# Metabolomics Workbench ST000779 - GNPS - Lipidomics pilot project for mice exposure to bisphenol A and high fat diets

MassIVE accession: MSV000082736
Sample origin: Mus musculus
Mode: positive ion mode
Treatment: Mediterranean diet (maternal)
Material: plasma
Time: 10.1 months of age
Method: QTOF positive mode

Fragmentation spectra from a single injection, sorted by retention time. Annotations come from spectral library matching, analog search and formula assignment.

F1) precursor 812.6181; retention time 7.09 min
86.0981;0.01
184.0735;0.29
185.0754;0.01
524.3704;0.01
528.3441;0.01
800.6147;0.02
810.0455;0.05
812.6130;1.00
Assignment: Lipid: PC 38:3 (C46H86NO8P, [M+H]+). Only the total of carbons and double bonds is known.
Assigned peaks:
  184.0735 C5H15NO4P+
  524.3704 C26H55NO7P+
  812.6130 precursor

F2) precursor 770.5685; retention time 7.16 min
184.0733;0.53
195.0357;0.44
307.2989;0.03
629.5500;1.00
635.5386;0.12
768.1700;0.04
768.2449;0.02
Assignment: Ion formula C43H81NO8P+; adduct and structure open. Class: Glycerophospholipids.
Assigned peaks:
  184.0733 C5H15NO4P+
  629.5500 C41H73O4+
  635.5386 C36H76O6P+

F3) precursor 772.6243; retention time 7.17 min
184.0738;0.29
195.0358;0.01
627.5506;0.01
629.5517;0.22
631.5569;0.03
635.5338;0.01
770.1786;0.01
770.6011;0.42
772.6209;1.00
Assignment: ether phosphatidylcholine; PC O-36:2; C44H86NO7P; [M+H]+.
Assigned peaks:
  184.0738 C5H15NO4P+
  629.5517 C41H73O4+
  772.6209 precursor

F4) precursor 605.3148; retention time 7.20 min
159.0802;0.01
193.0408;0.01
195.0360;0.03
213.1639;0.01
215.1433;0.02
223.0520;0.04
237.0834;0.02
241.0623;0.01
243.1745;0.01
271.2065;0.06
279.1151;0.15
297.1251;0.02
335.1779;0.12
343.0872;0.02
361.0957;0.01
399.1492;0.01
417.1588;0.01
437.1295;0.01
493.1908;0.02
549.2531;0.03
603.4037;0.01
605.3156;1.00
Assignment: Formula C33H50O6P2, ion [M+H]+. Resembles Bis (2,4-di-tert-butylphenyl) pentaerythritol diphosphite (CC(C)(C)c1ccc(OP2OCC3(CO2)COP(Oc2ccc(C(C)(C)C)cc2C(C)(C)C)OC3)c(C(C)(C)C)c1) but not peak for peak; possibly an isomer.
Assigned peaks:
  159.0802 C11H11O+
  213.1639 C16H21+
  215.1433 C15H19O+
  223.0520 C11H12O3P+
  243.1745 C17H23O+
  271.2065 C19H27O+
  279.1151 C15H20O3P+
  335.1779 C19H28O3P+
  605.3156 precursor

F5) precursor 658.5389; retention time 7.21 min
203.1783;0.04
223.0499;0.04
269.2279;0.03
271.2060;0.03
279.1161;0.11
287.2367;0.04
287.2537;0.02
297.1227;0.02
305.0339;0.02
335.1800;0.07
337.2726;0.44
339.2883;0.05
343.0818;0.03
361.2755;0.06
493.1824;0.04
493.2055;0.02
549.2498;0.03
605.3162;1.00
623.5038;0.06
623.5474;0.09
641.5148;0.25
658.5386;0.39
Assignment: Lipid: DG 18:2_20:4 (C41H68O5, [M+NH4]+). Chain lengths come from the fragments; sn-positions and double-bond positions are open.
Assigned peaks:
  287.2367 C20H31O+
  337.2726 C21H37O3+
  339.2883 C21H39O3+
  361.2755 C23H37O3+
  623.5038 C41H67O4+ (H2O + NH3 lost)
  641.5148 C41H69O5+ (NH3 lost)
  658.5386 precursor

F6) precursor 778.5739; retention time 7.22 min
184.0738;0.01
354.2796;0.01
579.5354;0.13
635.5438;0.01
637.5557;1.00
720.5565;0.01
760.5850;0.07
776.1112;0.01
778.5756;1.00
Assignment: Ion formula C45H81NO7P+; adduct and structure open. Class: Glycerophospholipids.
Assigned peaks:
  579.5354 C37H71O4+
  637.5557 C43H73O3+
  778.5756 precursor

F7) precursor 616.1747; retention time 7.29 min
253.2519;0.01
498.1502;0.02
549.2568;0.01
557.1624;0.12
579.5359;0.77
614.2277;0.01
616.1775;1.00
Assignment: Not annotated.

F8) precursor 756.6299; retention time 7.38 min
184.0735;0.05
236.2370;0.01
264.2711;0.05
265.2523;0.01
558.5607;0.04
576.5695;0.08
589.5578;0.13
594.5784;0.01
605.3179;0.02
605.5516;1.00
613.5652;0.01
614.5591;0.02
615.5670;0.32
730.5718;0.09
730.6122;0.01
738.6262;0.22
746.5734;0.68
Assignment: Likely formula C44H85NO8 ([M+H]+, ion C44H86NO8+). Class: Sphingolipids.
Assigned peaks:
  576.5695 C38H74NO2+
  589.5578 C39H73O3+
  605.5516 C39H73O4+
  738.6262 C44H84NO7+ (H2O lost)

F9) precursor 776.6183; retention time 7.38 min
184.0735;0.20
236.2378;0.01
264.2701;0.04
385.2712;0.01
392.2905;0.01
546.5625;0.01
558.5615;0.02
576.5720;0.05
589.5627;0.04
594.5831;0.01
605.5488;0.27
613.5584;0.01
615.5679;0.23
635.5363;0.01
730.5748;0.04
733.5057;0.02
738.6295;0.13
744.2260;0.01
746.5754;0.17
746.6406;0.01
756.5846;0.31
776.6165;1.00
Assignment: Fragments are those of a phosphatidylcholine. Mass fits PC 35:0, C43H86NO8P, as [M+H]+. Sum composition; the individual chains are not resolved.
Assigned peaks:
  184.0735 C5H15NO4P+
  264.2701 C18H34N+
  558.5615 C38H72NO+
  576.5720 C38H74NO2+
  589.5627 C42H71N+•
  594.5831 C38H76NO3+
  605.5488 C39H73O4+
  730.5748 C41H81NO7P+ (C2H6O lost)
  746.5754 C41H81NO8P+ (C2H6 lost)
  776.6165 precursor

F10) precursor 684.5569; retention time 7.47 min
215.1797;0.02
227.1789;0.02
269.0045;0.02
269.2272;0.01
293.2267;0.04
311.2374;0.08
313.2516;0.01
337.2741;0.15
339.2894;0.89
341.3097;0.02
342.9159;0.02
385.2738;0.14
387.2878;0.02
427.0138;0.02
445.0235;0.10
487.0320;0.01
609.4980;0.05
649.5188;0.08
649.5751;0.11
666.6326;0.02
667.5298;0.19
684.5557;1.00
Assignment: Head-group and chain ions give diacylglycerol: DG 18:1_22:6, C43H70O5, [M+NH4]+.
Assigned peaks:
  293.2267 C22H29+
  311.2374 C22H31O+
  337.2741 C21H37O3+
  339.2894 C21H39O3+
  385.2738 C25H37O3+
  649.5188 C43H69O4+ (H2O + NH3 lost)
  667.5298 C43H71O5+ (NH3 lost)
  684.5557 precursor

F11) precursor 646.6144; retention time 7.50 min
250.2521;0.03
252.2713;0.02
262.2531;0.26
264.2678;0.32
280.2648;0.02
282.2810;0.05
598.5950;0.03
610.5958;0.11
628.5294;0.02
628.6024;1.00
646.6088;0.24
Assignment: Lipid: Cer 42:3;O2 (C42H79NO3, [M+H]+).
Assigned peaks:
  262.2531 C18H32N+
  264.2678 C18H34N+
  282.2810 C18H36NO+
  610.5958 C42H76NO+ (2 H2O lost)
  628.6024 C42H78NO2+ (H2O lost)
  646.6088 precursor

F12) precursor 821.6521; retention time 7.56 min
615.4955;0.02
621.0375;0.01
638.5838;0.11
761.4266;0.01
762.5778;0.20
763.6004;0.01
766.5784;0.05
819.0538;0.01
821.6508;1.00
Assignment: Likely formula C46H91N2O6P ([M+Na]+, ion C46H91N2NaO6P+). Class: Sphingolipids.
Assigned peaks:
  762.5778 C43H82NNaO6P+ (C3H9N lost)
  821.6508 precursor

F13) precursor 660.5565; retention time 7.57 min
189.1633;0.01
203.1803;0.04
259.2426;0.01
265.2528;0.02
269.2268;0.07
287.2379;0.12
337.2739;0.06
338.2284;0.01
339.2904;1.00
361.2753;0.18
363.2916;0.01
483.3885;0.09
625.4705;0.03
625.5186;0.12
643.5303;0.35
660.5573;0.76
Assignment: DG 18:1_20:4, C41H70O5, [M+NH4]+; diacylglycerol by its class-specific fragments.
Assigned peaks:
  203.1803 C15H23+
  269.2268 C20H29+
  287.2379 C20H31O+
  337.2739 C21H37O3+
  339.2904 C21H39O3+
  361.2753 C23H37O3+
  625.5186 C41H69O4+ (H2O + NH3 lost)
  643.5303 C41H71O5+ (NH3 lost)
  660.5573 precursor

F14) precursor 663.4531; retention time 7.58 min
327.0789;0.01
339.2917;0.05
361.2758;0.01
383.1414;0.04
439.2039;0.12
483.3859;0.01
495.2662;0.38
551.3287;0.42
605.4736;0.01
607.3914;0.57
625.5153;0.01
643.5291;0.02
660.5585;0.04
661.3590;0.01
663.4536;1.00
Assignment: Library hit: Tris(2,4-di-tert-butylphenyl)phosphate; C42H63O4P; [M+H]+; CC(C)(C)c1ccc(OP(=O)(Oc2ccc(C(C)(C)C)cc2C(C)(C)C)Oc2ccc(C(C)(C)C)cc2C(C)(C)C)c(C(C)(C)C)c1. No standard was run, so an isomer is possible. (Organic acids and derivatives > Organic phosphoric acids and derivatives).
Assigned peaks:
  383.1414 C22H24O4P+
  439.2039 C26H32O4P+
  495.2662 C30H40O4P+
  551.3287 C34H48O4P+
  607.3914 C38H56O4P+ (C4H8 lost)
  663.4536 precursor

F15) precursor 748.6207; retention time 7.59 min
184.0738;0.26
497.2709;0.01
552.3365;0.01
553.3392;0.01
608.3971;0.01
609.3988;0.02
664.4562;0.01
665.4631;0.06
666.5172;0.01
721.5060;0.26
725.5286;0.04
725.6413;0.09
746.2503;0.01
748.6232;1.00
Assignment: ether phosphatidylcholine; PC O-34:0; C42H86NO7P; [M+H]+.
Assigned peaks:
  184.0738 C5H15NO4P+
  748.6232 precursor

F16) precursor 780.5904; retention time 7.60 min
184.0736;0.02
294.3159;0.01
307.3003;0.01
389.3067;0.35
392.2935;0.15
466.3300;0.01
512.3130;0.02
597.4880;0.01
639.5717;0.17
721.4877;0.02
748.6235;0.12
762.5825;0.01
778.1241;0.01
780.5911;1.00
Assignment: Ion formula C45H83NO7P+; adduct and structure open. Class: Glycerophospholipids.
Assigned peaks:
  184.0736 C5H15NO4P+
  389.3067 C25H41O3+
  512.3130 C27H47NO6P+
  639.5717 C43H75O3+
  780.5911 precursor

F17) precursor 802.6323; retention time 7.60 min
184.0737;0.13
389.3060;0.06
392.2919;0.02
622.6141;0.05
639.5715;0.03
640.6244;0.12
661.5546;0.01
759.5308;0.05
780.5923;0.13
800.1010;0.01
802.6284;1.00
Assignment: PC 37:1, C45H88NO8P, [M+H]+; phosphatidylcholine by its class-specific fragments.
Assigned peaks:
  184.0737 C5H15NO4P+
  389.3060 C25H41O3+
  392.2919 C20H43NO4P+
  622.6141 C40H80NO3+
  639.5715 C43H75O3+
  640.6244 C40H82NO4+
  661.5546 C38H78O6P+
  802.6284 precursor

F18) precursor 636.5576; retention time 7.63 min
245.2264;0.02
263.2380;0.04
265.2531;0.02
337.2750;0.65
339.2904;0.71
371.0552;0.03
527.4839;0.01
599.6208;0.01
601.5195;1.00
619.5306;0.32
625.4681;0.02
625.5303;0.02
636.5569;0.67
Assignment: diacylglycerol; DG 18:1_18:2; C39H70O5; [M+NH4]+. Double-bond positions are not determined.
Assigned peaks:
  263.2380 C18H31O+
  337.2750 C21H37O3+
  339.2904 C21H39O3+
  601.5195 C39H69O4+ (H2O + NH3 lost)
  619.5306 C39H71O5+ (NH3 lost)
  636.5569 precursor

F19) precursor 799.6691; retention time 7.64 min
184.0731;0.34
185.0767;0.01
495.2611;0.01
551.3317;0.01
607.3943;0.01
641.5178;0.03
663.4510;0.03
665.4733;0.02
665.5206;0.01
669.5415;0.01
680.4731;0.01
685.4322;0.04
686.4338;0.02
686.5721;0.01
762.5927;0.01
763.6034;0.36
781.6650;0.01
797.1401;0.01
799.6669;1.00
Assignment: [M+H]+ of SM 41:2;O2, C46H91N2O6P (rule-based lipid annotation). Sum composition; the individual chains are not resolved.
Assigned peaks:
  184.0731 C5H15NO4P+
  799.6669 precursor

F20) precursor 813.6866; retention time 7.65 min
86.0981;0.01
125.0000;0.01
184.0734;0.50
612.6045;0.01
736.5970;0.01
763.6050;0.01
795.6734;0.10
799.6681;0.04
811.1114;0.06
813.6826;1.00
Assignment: [M+H]+ of SM 42:2;O2, C47H93N2O6P (rule-based lipid annotation). Only the total of carbons and double bonds is known.
Assigned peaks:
  184.0734 C5H15NO4P+
  795.6734 C47H92N2O5P+ (H2O lost)
  799.6681 C46H92N2O6P+ (CH2 lost)
  813.6826 precursor
